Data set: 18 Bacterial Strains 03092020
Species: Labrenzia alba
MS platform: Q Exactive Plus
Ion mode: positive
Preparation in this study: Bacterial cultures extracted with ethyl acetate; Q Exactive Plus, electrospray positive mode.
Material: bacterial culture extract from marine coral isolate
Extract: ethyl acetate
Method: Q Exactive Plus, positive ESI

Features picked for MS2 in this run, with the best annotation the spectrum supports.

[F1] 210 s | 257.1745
67.0543 (219, C5H7+), 69.0699 (264, C5H9+), 81.0699 (471, C6H9+), 85.0647 (214, C5H9O+), 95.0856 (477, C7H11+), 105.0698 (262, C8H9+), 109.1012 (270, C8H13+), 115.0389 (198, C5H7O3+), 119.0855 (329, C9H11+), 123.0803 (197, C8H11O+), 133.1010 (238, C10H13+), 147.1169 (561, C11H15+), 161.1326 (371, C12H17+ (loss of C2H8O4)), 165.1275 (401, C11H17O+ (loss of C3H8O3)), 179.1429 (605, C12H19O+ (loss of C2H6O3)), 193.1221 (432, C12H17O2+ (loss of C2H8O2)), 207.1380 (999, C13H19O2+ (loss of CH6O2)), 225.1486 (253, C13H21O3+ (loss of CH4O))
Composition C14H25O4+; not identified further. Estimated probability 1.00.

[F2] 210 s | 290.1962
67.0543 (89), 81.0698 (74), 83.0491 (79, C5H7O+), 93.0700 (88, C7H9+), 97.0648 (81, C6H9O+), 109.1011 (117, C8H13+), 111.0440 (341, C6H7O2+), 111.0803 (107, C7H11O+), 121.1010 (82), 135.1167 (131, C10H15+), 145.1011 (75, C11H13+), 153.1276 (196, C10H17O+), 163.1118 (305, C11H15O+), 181.1222 (429, C11H17O2+), 191.1065 (485, C12H15O2+ (loss of C2H13NO3)), 209.1173 (282, C12H17O3+ (loss of C2H11NO2)), 227.1279 (999, C12H19O4+ (loss of C2H9NO)), 241.1436 (283)
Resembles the [M+NH4]+ spectrum of 4-Oxododecanedioic acid (O=C(O)CCCCCCCC(=O)CCC(=O)O, m/z 262.1649); the precursor differs by +C2H4. That gives C14H24O5 ([M+NH4]+). The scaffold is a hypothesis.

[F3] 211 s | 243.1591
69.0699 (233, C5H9+), 81.0698 (535, C6H9+), 95.0856 (349, C7H11+), 105.0699 (256, C8H9+), 119.0855 (256, C9H11+), 121.1011 (216), 123.1167 (316, C9H15+), 133.1011 (335, C10H13+), 147.1169 (999, C11H15+ (loss of C2H8O4)), 151.1120 (263, C10H15O+ (loss of C3H8O3)), 165.1275 (785, C11H17O+ (loss of C2H6O3)), 175.1117 (326, C12H15O+ (loss of CH8O3)), 183.1378 (285, C11H19O2+ (loss of C2H4O2)), 193.1222 (633, C12H17O2+ (loss of CH6O2)), 211.1331 (247, C12H19O3+ (loss of CH4O)), 225.1484 (294, C13H21O3+ (loss of H2O)), 226.0812 (779), 229.1436 (792, C12H21O4+ (loss of CH2))
Composition C13H23O4+; not identified further. Estimated probability 1.00.

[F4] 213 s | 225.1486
67.0543 (255, C5H7+), 69.0699 (230, C5H9+), 81.0699 (586, C6H9+), 93.0700 (246, C7H9+), 95.0856 (490, C7H11+), 105.0698 (331, C8H9+), 109.0647 (278, C7H9O+), 119.0854 (279, C9H11+), 123.0803 (327, C8H11O+), 123.1167 (235, C9H15+), 133.1011 (501, C10H13+ (loss of C3H8O3)), 147.1169 (592, C11H15+ (loss of C2H6O3)), 151.1119 (418, C10H15O+ (loss of C3H6O2)), 165.1274 (896, C11H17O+ (loss of C2H4O2)), 175.1116 (333, C12H15O+ (loss of CH6O2)), 193.1222 (647, C12H17O2+ (loss of CH4O)), 207.1380 (353, C13H19O2+ (loss of H2O)), 225.1482 (999, C13H21O3+ precursor)
Composition C13H21O3+; not identified further. Estimated probability 1.00.

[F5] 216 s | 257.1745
69.0700 (128, C5H9+), 81.0699 (260, C6H9+), 95.0856 (260, C7H11+), 105.0699 (165, C8H9+), 109.1011 (125, C8H13+), 119.0855 (196, C9H11+), 121.1012 (109), 123.0805 (131, C8H11O+), 133.1011 (119, C10H13+), 147.1170 (225, C11H15+), 161.1326 (489, C12H17+ (loss of C2H8O4)), 165.1273 (128, C11H17O+ (loss of C3H8O3)), 179.1431 (550, C12H19O+ (loss of C2H6O3)), 189.1273 (214, C13H17O+ (loss of CH8O3)), 193.1223 (144, C12H17O2+ (loss of C2H8O2)), 207.1380 (999, C13H19O2+ (loss of CH6O2)), 225.1486 (157, C13H21O3+ (loss of CH4O)), 239.1641 (257, C14H23O3+ (loss of H2O))
Ion C14H25O4+, likely [M+H]+ of C14H24O4; structure open. Estimated probability 0.95.

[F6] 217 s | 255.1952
67.0543 (347, C5H7+), 69.0699 (457, C5H9+), 81.0699 (654, C6H9+), 93.0700 (486, C7H9+), 95.0856 (753, C7H11+), 97.0649 (364, C6H9O+), 107.0855 (527, C8H11+), 109.1011 (566, C8H13+), 121.1011 (492), 135.1166 (484, C10H15+), 153.1275 (522, C10H17O+), 159.1169 (361, C12H15+ (loss of C3H12O3)), 177.1274 (620, C12H17O+ (loss of C3H10O2)), 191.1793 (494, C14H23+ (loss of CH2O2 + H2O)), 205.1222 (403), 219.1743 (391, C15H23O+ (loss of 2 H2O)), 223.1335 (364), 237.1851 (999, C15H25O2+ (loss of H2O))
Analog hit: 1-methyl-4-(6-methylhept-5-en-2-yl)-2,3-dioxabicyclo[2.2.2]oct-5-ene | CC(C)=CCCC(C)C12C=CC(C)(CC1)OO2 | [M+H]+ | delta +18.0106 | +H2O. Ion formula C15H27O3+. Treat the relationship as a lead only.

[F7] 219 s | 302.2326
67.0543 (203, C5H7+), 81.0699 (315, C6H9+), 83.0854 (174, C6H11+), 93.0699 (156, C7H9+), 95.0856 (686, C7H11+), 107.0855 (167, C8H11+), 109.1011 (379, C8H13+), 111.0804 (321, C7H11O+), 121.1012 (141), 125.0957 (162, C8H13O+), 133.1009 (158, C10H13+), 175.0963 (156, C8H15O4+), 189.1636 (999, C14H21+), 207.1741 (216, C14H23O+ (loss of C2H9NO3)), 235.1692 (246, C15H23O2+ (loss of CH9NO2)), 242.2476 (390), 253.1796 (463, C15H25O3+ (loss of CH7NO)), 267.1958 (173, C16H27O3+ (loss of H2O + NH3))
Composition C16H32NO4+; not identified further. Estimated probability 1.00.

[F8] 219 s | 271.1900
69.0699 (400, C5H9+), 81.0698 (653, C6H9+), 83.0855 (474, C6H11+), 91.0542 (390, C7H7+), 93.0699 (682, C7H9+), 95.0855 (692, C7H11+), 107.0855 (396, C8H11+), 109.1011 (456, C8H13+), 119.0855 (521, C9H11+), 121.1010 (440), 133.1010 (711, C10H13+), 175.1480 (397, C13H19+ (loss of C2H8O4)), 189.1635 (695, C14H21+ (loss of CH6O4)), 207.1745 (373, C14H23O+ (loss of CH2O2 + H2O)), 221.1537 (703, C14H21O2+ (loss of CH6O2)), 235.1692 (586, C15H23O2+ (loss of 2 H2O)), 239.1641 (505, C14H23O3+ (loss of CH4O)), 271.1897 (999, C15H27O4+ precursor)
Composition C15H27O4+; not identified further. Likely class: Fatty Acyls. Estimated probability 1.00.

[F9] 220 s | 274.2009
57.0701 (206, C4H9+), 70.0651 (292), 71.0856 (107, C5H11+), 81.0699 (107, C6H9+), 88.0757 (417), 95.0857 (117, C7H11+), 102.0915 (116), 106.0862 (288), 147.1170 (112, C11H15+), 161.1324 (327, C12H17+), 179.1429 (495, C12H19O+ (loss of C2H9NO3)), 189.1272 (162, C13H17O+ (loss of CH11NO3)), 207.1379 (999, C13H19O2+ (loss of CH9NO2)), 211.1688 (91, C13H23O2+ (loss of CH5NO2)), 225.1486 (126, C13H21O3+ (loss of CH7NO)), 239.1641 (507, C14H23O3+ (loss of H2O + NH3)), 243.1590 (224, C13H23O4+ (loss of CH5N)), 256.2632 (219)
Composition C14H28NO4+; not identified further. Estimated probability 1.00.

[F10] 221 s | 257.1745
67.0543 (86, C5H7+), 69.0700 (79, C5H9+), 81.0698 (170, C6H9+), 95.0856 (191, C7H11+), 105.0698 (140, C8H9+), 119.0855 (177, C9H11+), 121.1011 (67), 123.0804 (112, C8H11O+), 133.1012 (102, C10H13+), 137.1323 (72, C10H17+), 147.1170 (165, C11H15+), 161.1325 (481, C12H17+ (loss of C2H8O4)), 179.1430 (671, C12H19O+ (loss of C2H6O3)), 189.1273 (303, C13H17O+ (loss of CH8O3)), 207.1380 (999, C13H19O2+ (loss of CH6O2)), 225.1491 (77, C13H21O3+ (loss of CH4O)), 239.1642 (277, C14H23O3+ (loss of H2O)), 243.1591 (188, C13H23O4+ (loss of CH2))
Ion C14H25O4+, likely [M+H]+ of C14H24O4; structure open. Estimated probability 0.96.

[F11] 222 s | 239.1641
67.0543 (114, C5H7+), 81.0698 (209, C6H9+), 89.0597 (999), 93.0701 (118, C7H9+), 95.0856 (191, C7H11+), 105.0699 (141, C8H9+), 119.0855 (205, C9H11+), 123.0805 (132, C8H11O+), 133.0858 (360), 133.1008 (115, C10H13+), 147.1169 (165, C11H15+ (loss of C3H8O3)), 161.1326 (285, C12H17+ (loss of C2H6O3)), 165.1274 (140, C11H17O+ (loss of C3H6O2)), 179.1429 (436, C12H19O+ (loss of C2H4O2)), 189.1274 (265, C13H17O+ (loss of CH6O2)), 207.1379 (698, C13H19O2+ (loss of CH4O)), 221.1537 (143, C14H21O2+ (loss of H2O)), 239.1651 (408, C14H23O3+ precursor)
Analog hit: Methyl jasmonate | CCC=CCC1C(=O)CCC1CC(=O)OC | [M+H]+ | delta +14.0157 | +CH2. So [M+H]+ of C14H22O3. The formula is firmer than the structure. Possibly an in-source product of F8.

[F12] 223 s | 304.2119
57.0701 (58, C4H9+), 81.0698 (60, C6H9+), 93.0700 (47, C7H9+), 97.0649 (105, C6H9O+), 109.1009 (49, C8H13+), 113.0595 (97, C6H9O2+), 122.0812 (85), 125.0597 (70, C7H9O2+), 135.1167 (48, C10H15+), 153.1275 (305, C10H17O+), 167.1430 (58, C11H19O+), 177.1274 (118, C12H17O+), 187.1118 (55, C13H15O+), 195.1377 (52, C12H19O2+), 205.1224 (230, C13H17O2+ (loss of C2H13NO3)), 223.1331 (335, C13H19O3+ (loss of C2H11NO2)), 241.1434 (999, C13H21O4+ (loss of C2H9NO)), 255.1590 (195, C14H23O4+ (loss of CH7NO))
Ion C15H30NO5+, likely [M+NH4]+ of C15H26O5; structure open. Estimated probability 0.96.
